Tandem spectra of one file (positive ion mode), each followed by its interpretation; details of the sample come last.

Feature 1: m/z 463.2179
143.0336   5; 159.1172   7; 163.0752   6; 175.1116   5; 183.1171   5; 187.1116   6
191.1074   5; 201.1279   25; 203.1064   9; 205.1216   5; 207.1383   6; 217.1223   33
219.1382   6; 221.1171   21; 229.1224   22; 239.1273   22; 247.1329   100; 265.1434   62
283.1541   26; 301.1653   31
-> C21H35O11+; most likely C21H34O11 as [M+H]+. No structure assigned. Elutes at 2.3 min.
Fragment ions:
143.0336 C6H7O4+
159.1172 C12H15+
163.0752 C10H11O2+
175.1116 C12H15O+
183.1171 C14H15+
187.1116 C13H15O+
191.1074 C12H15O2+
201.1279 C14H17O+
203.1064 C13H15O2+
205.1216 C13H17O2+
207.1383 C13H19O2+
217.1223 C14H17O2+
219.1382 C14H19O2+
221.1171 C13H17O3+
229.1224 C15H17O2+
239.1273 C13H19O4+
247.1329 C15H19O3+
265.1434 C15H21O4+ (C6H14O7 lost)
283.1541 C15H23O5+ (C6H12O6 lost)
301.1653 C15H25O6+ (C6H10O5 lost)

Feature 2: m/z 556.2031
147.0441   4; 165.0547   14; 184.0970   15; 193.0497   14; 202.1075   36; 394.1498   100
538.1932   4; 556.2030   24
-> Ion formula probably C25H34NO13+. Elutes at 1.9 min.
Fragment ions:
147.0441 C9H7O2+
165.0547 C9H9O3+
184.0970 C9H14NO3+
193.0497 C10H9O4+
202.1075 C9H16NO4+
394.1498 C19H24NO8+ (C6H10O5 lost)
538.1932 C25H32NO12+ (H2O lost)
556.2030 C25H34NO13+ precursor

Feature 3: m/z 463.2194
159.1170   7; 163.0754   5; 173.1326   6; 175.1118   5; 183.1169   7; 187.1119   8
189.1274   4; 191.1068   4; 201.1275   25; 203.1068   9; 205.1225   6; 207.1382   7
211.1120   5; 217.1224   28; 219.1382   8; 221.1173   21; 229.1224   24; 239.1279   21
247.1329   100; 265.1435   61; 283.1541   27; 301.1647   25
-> C21H35O11+; most likely C21H34O11 as [M+H]+. No structure assigned. Elutes at 1.9 min.
Fragment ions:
159.1170 C12H15+
163.0754 C10H11O2+
173.1326 C13H17+
175.1118 C12H15O+
183.1169 C14H15+
187.1119 C13H15O+
189.1274 C13H17O+
191.1068 C12H15O2+
201.1275 C14H17O+
203.1068 C13H15O2+
205.1225 C13H17O2+
207.1382 C13H19O2+
211.1120 C15H15O+
217.1224 C14H17O2+
219.1382 C14H19O2+
221.1173 C13H17O3+
229.1224 C15H17O2+
239.1279 C13H19O4+
247.1329 C15H19O3+
265.1435 C15H21O4+ (C6H14O7 lost)
283.1541 C15H23O5+ (C6H12O6 lost)
301.1647 C15H25O6+ (C6H10O5 lost)

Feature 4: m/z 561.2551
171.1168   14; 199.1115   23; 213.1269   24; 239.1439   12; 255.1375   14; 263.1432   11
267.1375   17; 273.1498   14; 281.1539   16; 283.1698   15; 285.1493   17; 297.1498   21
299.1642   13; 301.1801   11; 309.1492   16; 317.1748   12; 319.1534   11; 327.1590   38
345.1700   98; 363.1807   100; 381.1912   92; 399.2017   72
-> C26H41O13+; most likely C26H40O13 as [M+H]+. No structure assigned. Elutes at 2.0 min.
Fragment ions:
171.1168 C13H15+
199.1115 C14H15O+
213.1269 C15H17O+
239.1439 C17H19O+
255.1375 C17H19O2+
263.1432 C19H19O+
267.1375 C18H19O2+
273.1498 C17H21O3+
281.1539 C19H21O2+
283.1698 C19H23O2+
285.1493 C18H21O3+
297.1498 C19H21O3+
299.1642 C19H23O3+
301.1801 C19H25O3+
317.1748 C19H25O4+
319.1534 C18H23O5+
363.1807 C20H27O6+ (C6H14O7 lost)
381.1912 C20H29O7+ (C6H12O6 lost)
399.2017 C20H31O8+ (C6H10O5 lost)

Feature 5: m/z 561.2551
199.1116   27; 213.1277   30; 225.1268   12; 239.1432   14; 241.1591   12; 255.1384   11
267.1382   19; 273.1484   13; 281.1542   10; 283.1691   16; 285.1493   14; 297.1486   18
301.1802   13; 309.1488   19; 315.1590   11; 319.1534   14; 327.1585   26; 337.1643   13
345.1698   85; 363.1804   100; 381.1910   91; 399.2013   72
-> C26H41O13+; most likely C26H40O13 as [M+H]+. No structure assigned. Elutes at 2.0 min.
Fragment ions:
199.1116 C14H15O+
213.1277 C15H17O+
225.1268 C16H17O+
239.1432 C17H19O+
241.1591 C17H21O+
255.1384 C17H19O2+
267.1382 C18H19O2+
273.1484 C17H21O3+
281.1542 C19H21O2+
283.1691 C19H23O2+
285.1493 C18H21O3+
297.1486 C19H21O3+
301.1802 C19H25O3+
319.1534 C18H23O5+
337.1643 C18H25O6+
363.1804 C20H27O6+ (C6H14O7 lost)
381.1910 C20H29O7+ (C6H12O6 lost)
399.2013 C20H31O8+ (C6H10O5 lost)

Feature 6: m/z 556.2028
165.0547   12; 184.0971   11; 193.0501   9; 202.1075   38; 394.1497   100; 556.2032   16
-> Ion formula probably C25H34NO13+. Elutes at 2.3 min.
Fragment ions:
165.0547 C9H9O3+
184.0971 C9H14NO3+
193.0501 C10H9O4+
202.1075 C9H16NO4+
394.1497 C19H24NO8+ (C6H10O5 lost)
556.2032 C25H34NO13+ precursor

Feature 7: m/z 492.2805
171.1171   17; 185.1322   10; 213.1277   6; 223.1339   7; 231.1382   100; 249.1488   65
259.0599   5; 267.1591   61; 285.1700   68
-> Ion formula probably C23H42NO10+. Elutes at 2.5 min.
Fragment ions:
171.1171 C13H15+
185.1322 C14H17+
213.1277 C15H17O+
223.1339 C13H19O3+
231.1382 C15H19O2+
249.1488 C15H21O3+
259.0599 C14H11O5+
267.1591 C15H23O4+
285.1700 C15H25O5+

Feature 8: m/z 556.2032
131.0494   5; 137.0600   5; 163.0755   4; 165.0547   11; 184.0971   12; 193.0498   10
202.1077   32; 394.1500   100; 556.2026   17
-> Ion formula probably C25H34NO13+. Elutes at 2.1 min.
Fragment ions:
131.0494 C9H7O+
137.0600 C8H9O2+
163.0755 C10H11O2+
165.0547 C9H9O3+
184.0971 C9H14NO3+
193.0498 C10H9O4+
202.1077 C9H16NO4+
394.1500 C19H24NO8+ (C6H10O5 lost)
556.2026 C25H34NO13+ precursor

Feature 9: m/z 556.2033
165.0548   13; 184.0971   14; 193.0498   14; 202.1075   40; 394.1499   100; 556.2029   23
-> Ion formula probably C25H34NO13+. Elutes at 2.0 min.
Fragment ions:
165.0548 C9H9O3+
184.0971 C9H14NO3+
193.0498 C10H9O4+
202.1075 C9H16NO4+
394.1499 C19H24NO8+ (C6H10O5 lost)
556.2029 C25H34NO13+ precursor

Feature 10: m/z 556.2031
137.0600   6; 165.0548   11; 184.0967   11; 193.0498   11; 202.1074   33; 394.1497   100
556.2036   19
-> Ion formula probably C25H34NO13+. Elutes at 2.3 min.
Fragment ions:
137.0600 C8H9O2+
165.0548 C9H9O3+
184.0967 C9H14NO3+
193.0498 C10H9O4+
202.1074 C9H16NO4+
394.1497 C19H24NO8+ (C6H10O5 lost)
556.2036 C25H34NO13+ precursor

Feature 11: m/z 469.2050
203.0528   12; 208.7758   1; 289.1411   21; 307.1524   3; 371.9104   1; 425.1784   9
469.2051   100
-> C21H34NaO10+; most likely C21H34O10 as [M+Na]+. No structure assigned. Likely class: Prenol lipids. Elutes at 2.1 min.
Fragment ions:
203.0528 C6H12NaO6+
289.1411 C15H22NaO4+ (C6H12O6 lost)
307.1524 C15H24NaO5+ (C6H10O5 lost)
425.1784 C19H30NaO9+ (C2H4O lost)
469.2051 C21H34NaO10+ precursor

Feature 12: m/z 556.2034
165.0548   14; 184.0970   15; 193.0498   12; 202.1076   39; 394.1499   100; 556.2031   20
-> Ion formula probably C25H34NO13+. Elutes at 2.0 min.
Fragment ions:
165.0548 C9H9O3+
184.0970 C9H14NO3+
193.0498 C10H9O4+
202.1076 C9H16NO4+
394.1499 C19H24NO8+ (C6H10O5 lost)
556.2031 C25H34NO13+ precursor

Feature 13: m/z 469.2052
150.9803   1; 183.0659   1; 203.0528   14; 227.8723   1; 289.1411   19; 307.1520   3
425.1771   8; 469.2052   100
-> C21H34NaO10+; most likely C21H34O10 as [M+Na]+. No structure assigned. Likely class: Prenol lipids. Elutes at 2.0 min.
Fragment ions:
183.0659 C9H11O4+
203.0528 C6H12NaO6+
289.1411 C15H22NaO4+ (C6H12O6 lost)
307.1520 C15H24NaO5+ (C6H10O5 lost)
425.1771 C19H30NaO9+ (C2H4O lost)
469.2052 C21H34NaO10+ precursor

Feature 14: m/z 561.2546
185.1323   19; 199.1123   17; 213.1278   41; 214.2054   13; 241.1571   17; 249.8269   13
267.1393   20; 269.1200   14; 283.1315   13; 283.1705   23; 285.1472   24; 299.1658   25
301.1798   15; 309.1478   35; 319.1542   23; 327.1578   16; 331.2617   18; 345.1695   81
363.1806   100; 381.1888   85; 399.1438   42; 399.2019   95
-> C26H41O13+; most likely C26H40O13 as [M+H]+. No structure assigned. Elutes at 2.1 min.
Fragment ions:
185.1323 C14H17+
199.1123 C14H15O+
213.1278 C15H17O+
267.1393 C18H19O2+
283.1705 C19H23O2+
299.1658 C19H23O3+
301.1798 C19H25O3+
319.1542 C18H23O5+
363.1806 C20H27O6+ (C6H14O7 lost)
399.2019 C20H31O8+ (C6H10O5 lost)

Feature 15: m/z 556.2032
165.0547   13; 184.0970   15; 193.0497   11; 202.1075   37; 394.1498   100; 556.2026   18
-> Ion formula probably C25H34NO13+. Elutes at 2.1 min.
Fragment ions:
165.0547 C9H9O3+
184.0970 C9H14NO3+
193.0497 C10H9O4+
202.1075 C9H16NO4+
394.1498 C19H24NO8+ (C6H10O5 lost)
556.2026 C25H34NO13+ precursor

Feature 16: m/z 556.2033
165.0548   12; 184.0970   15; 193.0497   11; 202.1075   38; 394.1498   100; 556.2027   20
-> Ion formula probably C25H34NO13+. Elutes at 2.0 min.
Fragment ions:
165.0548 C9H9O3+
184.0970 C9H14NO3+
193.0497 C10H9O4+
202.1075 C9H16NO4+
394.1498 C19H24NO8+ (C6H10O5 lost)
556.2027 C25H34NO13+ precursor

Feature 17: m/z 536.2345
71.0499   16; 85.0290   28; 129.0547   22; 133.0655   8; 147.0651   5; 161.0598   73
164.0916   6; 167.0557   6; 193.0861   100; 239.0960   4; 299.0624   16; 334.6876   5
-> C23H38NO13+; most likely C23H34O13 as [M+NH4]+. No structure assigned. Likely class: Organooxygen compounds. Elutes at 2.1 min.
Ranked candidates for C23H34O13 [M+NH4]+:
5% COc1cc(C=CCO)cc(OC)c1OC1OC(COC2OC(C)C(O)C(O)C2O)C(O)C(O)C1O
5% COc1cc(C=CCOC2OC(CO)C(O)C(O)C2O)cc(OC)c1OC1OC(C)C(O)C(O)C1O (in silico)
3% COc1cc(C=CCOC2OC(C)C(O)C(O)C2O)cc(OC)c1OC1OC(CO)C(O)C(O)C1O (in silico)
87% something else
Fragment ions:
71.0499 C4H7O+
85.0290 C4H5O2+
129.0547 C6H9O3+
133.0655 C9H9O+
147.0651 C6H11O4+
161.0598 C10H9O2+
164.0916 C6H14NO4+
167.0557 C5H11O6+
193.0861 C11H13O3+
299.0624 C9H15O11+

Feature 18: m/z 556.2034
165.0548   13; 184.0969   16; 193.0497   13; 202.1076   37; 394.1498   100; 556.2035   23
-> Ion formula probably C25H34NO13+. Elutes at 2.0 min.
Fragment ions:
165.0548 C9H9O3+
184.0969 C9H14NO3+
193.0497 C10H9O4+
202.1076 C9H16NO4+
394.1498 C19H24NO8+ (C6H10O5 lost)
556.2035 C25H34NO13+ precursor

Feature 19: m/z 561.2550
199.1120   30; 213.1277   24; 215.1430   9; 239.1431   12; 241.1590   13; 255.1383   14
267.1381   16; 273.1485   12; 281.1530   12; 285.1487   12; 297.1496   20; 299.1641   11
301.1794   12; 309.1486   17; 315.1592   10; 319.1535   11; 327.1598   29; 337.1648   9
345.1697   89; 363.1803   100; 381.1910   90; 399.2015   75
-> C26H41O13+; most likely C26H40O13 as [M+H]+. No structure assigned. Elutes at 2.0 min.
Fragment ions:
199.1120 C14H15O+
213.1277 C15H17O+
215.1430 C15H19O+
239.1431 C17H19O+
241.1590 C17H21O+
255.1383 C17H19O2+
267.1381 C18H19O2+
273.1485 C17H21O3+
281.1530 C19H21O2+
285.1487 C18H21O3+
297.1496 C19H21O3+
299.1641 C19H23O3+
301.1794 C19H25O3+
319.1535 C18H23O5+
337.1648 C18H25O6+
363.1803 C20H27O6+ (C6H14O7 lost)
381.1910 C20H29O7+ (C6H12O6 lost)
399.2015 C20H31O8+ (C6H10O5 lost)

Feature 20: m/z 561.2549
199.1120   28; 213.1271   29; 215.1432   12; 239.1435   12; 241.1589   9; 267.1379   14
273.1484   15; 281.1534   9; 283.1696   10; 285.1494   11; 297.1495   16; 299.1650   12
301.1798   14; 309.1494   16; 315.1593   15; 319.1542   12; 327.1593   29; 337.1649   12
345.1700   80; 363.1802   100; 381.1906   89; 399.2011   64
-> C26H41O13+; most likely C26H40O13 as [M+H]+. No structure assigned. Elutes at 2.0 min.
Fragment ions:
199.1120 C14H15O+
213.1271 C15H17O+
215.1432 C15H19O+
239.1435 C17H19O+
241.1589 C17H21O+
267.1379 C18H19O2+
273.1484 C17H21O3+
281.1534 C19H21O2+
283.1696 C19H23O2+
285.1494 C18H21O3+
297.1495 C19H21O3+
299.1650 C19H23O3+
301.1798 C19H25O3+
319.1542 C18H23O5+
337.1649 C18H25O6+
363.1802 C20H27O6+ (C6H14O7 lost)
381.1906 C20H29O7+ (C6H12O6 lost)
399.2011 C20H31O8+ (C6H10O5 lost)

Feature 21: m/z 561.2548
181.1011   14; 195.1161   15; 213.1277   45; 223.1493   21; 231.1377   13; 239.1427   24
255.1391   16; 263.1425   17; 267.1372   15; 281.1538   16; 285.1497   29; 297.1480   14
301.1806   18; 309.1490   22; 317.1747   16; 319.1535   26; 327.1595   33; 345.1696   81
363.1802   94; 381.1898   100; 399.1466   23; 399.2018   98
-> C26H41O13+; most likely C26H40O13 as [M+H]+. No structure assigned. Elutes at 2.1 min.
Fragment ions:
181.1011 C14H13+
195.1161 C15H15+
213.1277 C15H17O+
223.1493 C17H19+
231.1377 C15H19O2+
239.1427 C17H19O+
255.1391 C17H19O2+
263.1425 C19H19O+
267.1372 C18H19O2+
281.1538 C19H21O2+
285.1497 C18H21O3+
297.1480 C19H21O3+
301.1806 C19H25O3+
317.1747 C19H25O4+
319.1535 C18H23O5+
363.1802 C20H27O6+ (C6H14O7 lost)
381.1898 C20H29O7+ (C6H12O6 lost)
399.2018 C20H31O8+ (C6H10O5 lost)

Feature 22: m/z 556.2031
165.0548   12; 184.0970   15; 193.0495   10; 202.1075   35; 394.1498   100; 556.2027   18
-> Ion formula probably C25H34NO13+. Elutes at 2.1 min.
Fragment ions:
165.0548 C9H9O3+
184.0970 C9H14NO3+
193.0495 C10H9O4+
202.1075 C9H16NO4+
394.1498 C19H24NO8+ (C6H10O5 lost)
556.2027 C25H34NO13+ precursor

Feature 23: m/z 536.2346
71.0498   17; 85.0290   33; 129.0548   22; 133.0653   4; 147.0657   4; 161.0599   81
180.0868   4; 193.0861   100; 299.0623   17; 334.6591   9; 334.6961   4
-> C23H38NO13+; most likely C23H34O13 as [M+NH4]+. No structure assigned. Likely class: Organooxygen compounds. Elutes at 2.1 min.
Ranked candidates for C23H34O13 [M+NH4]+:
5% COc1cc(C=CCO)cc(OC)c1OC1OC(COC2OC(C)C(O)C(O)C2O)C(O)C(O)C1O
5% COc1cc(C=CCOC2OC(CO)C(O)C(O)C2O)cc(OC)c1OC1OC(C)C(O)C(O)C1O (in silico)
3% COc1cc(C=CCOC2OC(C)C(O)C(O)C2O)cc(OC)c1OC1OC(CO)C(O)C(O)C1O (in silico)
87% something else
Fragment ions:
71.0498 C4H7O+
85.0290 C4H5O2+
129.0548 C6H9O3+
133.0653 C9H9O+
147.0657 C6H11O4+
161.0599 C10H9O2+
180.0868 C6H14NO5+
193.0861 C11H13O3+
299.0623 C9H15O11+

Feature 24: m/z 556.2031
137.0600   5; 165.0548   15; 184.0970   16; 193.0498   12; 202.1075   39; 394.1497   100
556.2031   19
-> Ion formula probably C25H34NO13+. Elutes at 2.1 min.
Fragment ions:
137.0600 C8H9O2+
165.0548 C9H9O3+
184.0970 C9H14NO3+
193.0498 C10H9O4+
202.1075 C9H16NO4+
394.1497 C19H24NO8+ (C6H10O5 lost)
556.2031 C25H34NO13+ precursor

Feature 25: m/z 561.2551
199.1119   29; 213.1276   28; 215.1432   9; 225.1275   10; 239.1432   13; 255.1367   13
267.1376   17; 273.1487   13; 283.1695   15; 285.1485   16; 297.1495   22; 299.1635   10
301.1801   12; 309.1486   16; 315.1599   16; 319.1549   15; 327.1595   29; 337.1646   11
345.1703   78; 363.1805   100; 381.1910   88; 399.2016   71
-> C26H41O13+; most likely C26H40O13 as [M+H]+. No structure assigned. Elutes at 2.0 min.
Fragment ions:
199.1119 C14H15O+
213.1276 C15H17O+
215.1432 C15H19O+
225.1275 C16H17O+
239.1432 C17H19O+
267.1376 C18H19O2+
273.1487 C17H21O3+
283.1695 C19H23O2+
285.1485 C18H21O3+
297.1495 C19H21O3+
299.1635 C19H23O3+
301.1801 C19H25O3+
319.1549 C18H23O5+
337.1646 C18H25O6+
363.1805 C20H27O6+ (C6H14O7 lost)
381.1910 C20H29O7+ (C6H12O6 lost)
399.2016 C20H31O8+ (C6H10O5 lost)

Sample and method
Species: Arnoglossum plantagineum
Acquired on: Orbitrap Fusion
This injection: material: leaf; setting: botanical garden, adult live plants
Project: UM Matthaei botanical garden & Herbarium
